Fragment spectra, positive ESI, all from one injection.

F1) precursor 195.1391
67.054 = 0.48 <C5H7+>; 69.069 = 0.21 <C5H9+>; 79.054 = 0.73 <C6H7+>; 81.069 = 1.00 <C6H9+>; 83.050 = 0.23 <C5H7O+>; 83.084 = 0.10; 91.054 = 0.64 <C7H7+>; 93.069 = 0.45 <C7H9+>; 95.049 = 0.10 <C6H7O+>; 95.087 = 0.24 <C7H11+>; 105.070 = 0.16 <C8H9+>; 107.086 = 0.19 <C8H11+>; 131.084 = 0.10 <C10H11+>; 133.103 = 0.11
Best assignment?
The ion is C12H19O2+. Confidence 1.00. Observed at 9.5 min.

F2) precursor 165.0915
67.053 = 0.27 <C5H7+>; 77.039 = 0.23 <C6H5+>; 79.054 = 0.35 <C6H7+>; 81.071 = 0.16 <C6H9+>; 83.049 = 0.35 <C5H7O+>; 91.054 = 1.00 <C7H7+>; 93.070 = 0.11 <C7H9+>; 103.054 = 0.15 <C8H7+>; 104.061 = 0.26; 107.050 = 0.18 <C7H7O+>; 117.067 = 0.12; 119.086 = 0.39 <C9H11+>; 125.060 = 0.20 <C7H9O2+>; 147.080 = 0.58 <C10H11O+>
What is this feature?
The ion is C10H13O2+. Confidence 1.00. Observed at 9.5 min.

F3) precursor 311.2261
79.054 = 0.47 <C6H7+>; 81.069 = 1.00 <C6H9+>; 83.049 = 0.43 <C5H7O+>; 91.053 = 0.56 <C7H7+>; 93.070 = 0.69 <C7H9+>; 95.085 = 0.76 <C7H11+>; 105.070 = 0.65 <C8H9+>; 107.084 = 0.42 <C8H11+>; 119.088 = 0.59; 133.101 = 1.00 <C10H13+>; 135.116 = 0.45 <C10H15+>; 145.101 = 0.44 <C11H13+>; 147.116 = 0.62 <C11H15+>; 275.200 = 0.76 <C18H27O2+>
Annotation?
The ion is C18H31O4+. Class: Fatty Acyls. Confidence 1.00. Observed at 9.5 min.

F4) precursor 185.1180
67.054 = 0.75 <C5H7+>; 71.049 = 0.22 <C4H7O+>; 79.053 = 0.30 <C6H7+>; 81.069 = 0.36 <C6H9+>; 91.054 = 0.31 <C7H7+>; 93.070 = 0.20 <C7H9+>; 95.048 = 1.00 <C6H7O+>; 95.086 = 0.41 <C7H11+>; 105.071 = 0.44 <C8H9+>; 107.085 = 0.34 <C8H11+>; 121.101 = 0.53 <C9H13+>; 123.117 = 0.13 <C9H15+>; 125.095 = 0.11 <C8H13O+>; 139.111 = 0.18 <C9H15O+>
Best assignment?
The ion is C10H17O3+. Confidence 1.00. Observed at 9.6 min.

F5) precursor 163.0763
65.036 = 0.12; 67.053 = 0.13 <C5H7+>; 77.039 = 0.29 <C6H5+>; 79.054 = 0.36 <C6H7+>; 91.053 = 1.00 <C7H7+>; 93.070 = 0.15 <C7H9+>; 104.059 = 0.15; 105.070 = 0.12 <C8H9+>; 107.084 = 0.18 <C8H11+>; 109.028 = 0.12 <C6H5O2+>; 117.061 = 0.21; 121.064 = 0.20 <C8H9O+>; 130.065 = 0.34; 147.079 = 0.14
Annotation?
The ion is C10H11O2+. Confidence 0.99. Observed at 9.6 min.
Possible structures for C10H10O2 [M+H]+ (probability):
- 2-methoxycinnamaldehyde, COc1ccccc1C=CC=O, p=19%
- something else, p=81%

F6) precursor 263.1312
79.055 = 0.07 <C6H7+>; 81.072 = 0.05; 83.049 = 1.00 <C5H7O+>; 84.051 = 0.03; 93.071 = 0.02; 97.064 = 0.04 <C6H9O+>; 105.069 = 0.05 <C8H9+>; 107.049 = 0.16 <C7H7O+>; 119.085 = 0.02; 121.064 = 0.16 <C8H9O+>; 125.059 = 0.83 <C7H9O2+>; 149.059 = 0.14 <C9H9O2+>; 167.070 = 0.83 <C9H11O3+>; 168.072 = 0.03
Identity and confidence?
The ion is C15H19O4+. Confidence 0.96. Observed at 9.7 min.

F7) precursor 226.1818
69.069 = 0.10 <C5H9+>; 79.052 = 0.07; 81.069 = 0.07 <C6H9+>; 83.049 = 1.00 <C5H7O+>; 83.088 = 0.08; 95.015 = 0.19; 95.060 = 0.11; 100.934 = 0.07; 105.935 = 0.15; 107.088 = 0.10; 109.064 = 0.09 <C7H9O+>; 123.084 = 0.07; 127.078 = 0.09; 207.182 = 0.07
Which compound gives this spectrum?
The ion is C13H24NO2+. Confidence 0.91. Observed at 9.8 min.

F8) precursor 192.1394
65.037 = 0.02; 67.055 = 0.03; 72.046 = 0.05; 83.050 = 0.04; 91.054 = 0.45 <C7H7+>; 93.057 = 0.02; 100.075 = 0.03; 105.071 = 0.04 <C8H9+>; 107.083 = 0.03; 109.063 = 0.05; 119.049 = 1.00 <C8H7O+>; 120.052 = 0.14; 122.076 = 0.02; 135.043 = 0.06
Best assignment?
The ion is C12H18NO+. Class: Benzene and substituted derivatives. Confidence 1.00. Observed at 10.2 min.

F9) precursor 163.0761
77.039 = 0.07 <C6H5+>; 79.053 = 0.24 <C6H7+>; 91.054 = 1.00 <C7H7+>; 91.084 = 0.05; 93.070 = 0.05 <C7H9+>; 107.050 = 0.18 <C7H7O+>; 115.054 = 0.13 <C9H7+>; 116.062 = 0.05; 117.067 = 0.13; 119.085 = 0.05 <C9H11+>; 130.065 = 0.09; 131.073 = 0.05; 132.078 = 0.10; 145.067 = 0.06
Annotation?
The ion is C10H11O2+. Confidence 1.00. Observed at 10.3 min.

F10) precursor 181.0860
77.038 = 0.27 <C6H5+>; 79.053 = 0.77 <C6H7+>; 83.012 = 0.33 <C4H3O2+>; 83.048 = 0.59 <C5H7O+>; 91.053 = 0.92 <C7H7+>; 93.070 = 0.92 <C7H9+>; 105.068 = 0.36; 107.084 = 0.62 <C8H11+>; 115.057 = 0.22; 117.069 = 1.00 <C9H9+>; 121.063 = 0.26 <C8H9O+>; 135.080 = 0.64 <C9H11O+>; 163.073 = 0.24; 181.084 = 0.32 <C10H13O3+ (precursor)>
Identity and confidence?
The ion is C10H13O3+. Confidence 1.00. Observed at 10.4 min.

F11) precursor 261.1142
83.049 = 1.00 <C5H7O+>; 84.053 = 0.06; 85.029 = 0.02; 95.012 = 0.63 <C5H3O2+>; 95.085 = 0.12 <C7H11+>; 96.015 = 0.04; 119.014 = 0.04; 123.081 = 0.05 <C8H11O+>; 137.022 = 0.03; 151.076 = 0.05 <C9H11O2+>; 177.054 = 0.14 <C10H9O3+>; 178.060 = 0.01; 205.047 = 0.05; 215.111 = 0.02
What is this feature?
The ion is C15H17O4+. Confidence 0.98. Observed at 10.5 min.

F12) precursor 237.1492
71.050 = 0.04; 77.037 = 0.05 <C6H5+>; 79.053 = 0.14 <C6H7+>; 81.033 = 0.12 <C5H5O+>; 83.049 = 1.00 <C5H7O+>; 84.051 = 0.07; 93.068 = 0.09 <C7H9+>; 95.049 = 0.13 <C6H7O+>; 95.086 = 0.06 <C7H11+>; 97.063 = 0.20; 109.065 = 0.03; 119.083 = 0.07; 121.065 = 0.08 <C8H9O+>; 139.076 = 0.24 <C8H11O2+>
Best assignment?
The ion is C14H21O3+. Confidence 1.00. Observed at 10.6 min.

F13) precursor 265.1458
81.068 = 0.10; 83.049 = 1.00 <C5H7O+>; 84.051 = 0.08; 95.013 = 0.14 <C5H3O2+>; 95.087 = 0.05; 109.063 = 0.10 <C7H9O+>; 119.087 = 0.09; 123.079 = 0.07 <C8H11O+>; 125.059 = 0.10 <C7H9O2+>; 131.083 = 0.06; 145.067 = 0.05; 147.081 = 0.29 <C10H11O+>; 151.071 = 0.05; 167.069 = 0.07 <C9H11O3+>
What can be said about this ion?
The ion is C15H21O4+. Confidence 0.97. Observed at 10.6 min.

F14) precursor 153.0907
65.037 = 0.11 <C5H5+>; 77.038 = 0.19 <C6H5+>; 79.054 = 0.38 <C6H7+>; 80.059 = 0.06; 91.054 = 1.00 <C7H7+>; 92.061 = 0.05; 93.072 = 0.10; 105.071 = 0.23 <C8H9+>; 107.085 = 0.41 <C8H11+>; 115.052 = 0.09; 116.071 = 0.06; 117.071 = 0.08 <C9H9+>; 119.063 = 0.05; 135.080 = 0.12 <C9H11O+>
Identity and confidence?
The ion is C9H13O2+. Confidence 0.99. Observed at 10.8 min.

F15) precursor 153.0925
65.037 = 0.10 <C5H5+>; 67.054 = 0.15 <C5H7+>; 77.040 = 0.10 <C6H5+>; 79.054 = 0.43 <C6H7+>; 81.069 = 0.09 <C6H9+>; 91.054 = 1.00 <C7H7+>; 92.058 = 0.16; 93.071 = 0.08 <C7H9+>; 105.070 = 0.39 <C8H9+>; 107.085 = 0.39 <C8H11+>; 108.087 = 0.09; 115.053 = 0.21; 117.072 = 0.06; 135.080 = 0.15 <C9H11O+>
What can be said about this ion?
The ion is C9H13O2+. Confidence 0.99. Observed at 10.8 min.

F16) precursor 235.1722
81.068 = 0.21 <C6H9+>; 83.049 = 1.00 <C5H7O+>; 91.053 = 0.14 <C7H7+>; 93.069 = 0.32 <C7H9+>; 95.086 = 0.22 <C7H11+>; 105.069 = 0.20 <C8H9+>; 107.086 = 0.38 <C8H11+>; 109.065 = 0.26 <C7H9O+>; 119.085 = 0.16 <C9H11+>; 123.079 = 0.38 <C8H11O+>; 159.116 = 0.42 <C12H15+>; 165.125 = 0.16 <C11H17O+>; 175.146 = 0.17; 199.148 = 0.32 <C15H19+>
What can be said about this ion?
Ion C15H23O2+; neutral C15H22O2, RDBE 5; structure open. Observed at 10.8 min.

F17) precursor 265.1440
81.034 = 0.09 <C5H5O+>; 83.049 = 1.00 <C5H7O+>; 84.052 = 0.06; 91.055 = 0.08 <C7H7+>; 95.012 = 0.10 <C5H3O2+>; 97.028 = 0.06 <C5H5O2+>; 105.069 = 0.09 <C8H9+>; 119.086 = 0.14 <C9H11+>; 129.069 = 0.05 <C10H9+>; 133.065 = 0.17 <C9H9O+>; 135.082 = 0.15 <C9H11O+>; 147.081 = 0.19 <C10H11O+>; 151.077 = 0.06 <C9H11O2+>; 163.077 = 0.15
Best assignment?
The ion is C15H21O4+. Confidence 0.97. Observed at 11.2 min.

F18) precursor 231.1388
79.052 = 0.06; 81.033 = 0.14 <C5H5O+>; 83.049 = 1.00 <C5H7O+>; 84.053 = 0.04; 91.054 = 0.05 <C7H7+>; 93.069 = 0.09 <C7H9+>; 97.027 = 0.05 <C5H5O2+>; 105.070 = 0.13 <C8H9+>; 107.084 = 0.09 <C8H11+>; 119.087 = 0.07 <C9H11+>; 131.085 = 0.05 <C10H11+>; 133.066 = 0.08 <C9H9O+>; 135.116 = 0.14 <C10H15+>; 149.096 = 0.21 <C10H13O+>
What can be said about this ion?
The ion is C15H19O2+. Confidence 0.99. Observed at 11.3 min.

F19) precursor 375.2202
67.053 = 0.11 <C5H7+>; 83.049 = 0.23 <C5H7O+>; 95.048 = 1.00 <C6H7O+>; 96.052 = 0.14; 119.084 = 0.09 <C9H11+>; 173.132 = 0.14 <C13H17+>; 175.149 = 0.23 <C13H19+>; 191.144 = 0.11 <C13H19O+>; 201.127 = 0.20 <C14H17O+>; 203.143 = 0.11 <C14H19O+>; 229.124 = 0.07 <C15H17O2+>; 297.181 = 0.16 <C20H25O2+>; 315.197 = 0.12 <C20H27O3+>; 375.224 = 0.15
What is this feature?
The ion is C22H31O5+. Confidence 1.00. Observed at 11.4 min.

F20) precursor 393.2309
83.050 = 0.25 <C5H7O+>; 95.049 = 0.83 <C6H7O+>; 119.084 = 0.81 <C9H11+>; 121.101 = 0.23 <C9H13+>; 133.099 = 0.47; 149.094 = 0.33 <C10H13O+>; 173.130 = 0.25; 175.147 = 0.89 <C13H19+>; 191.144 = 1.00 <C13H19O+>; 201.128 = 0.25 <C14H17O+>; 203.144 = 0.31 <C14H19O+>; 209.152 = 0.27 <C13H21O2+>; 219.137 = 0.54 <C14H19O2+>; 247.131 = 0.22 <C15H19O3+>
Which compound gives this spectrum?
The ion is C22H33O6+. Confidence 0.99. Observed at 11.4 min.

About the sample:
The study covers: Myoporeae, Eremophila, Bontia daphnoides, Myoporum
Mass spectrometer: micrOTOF-Q II
Material: leaf extract
Title: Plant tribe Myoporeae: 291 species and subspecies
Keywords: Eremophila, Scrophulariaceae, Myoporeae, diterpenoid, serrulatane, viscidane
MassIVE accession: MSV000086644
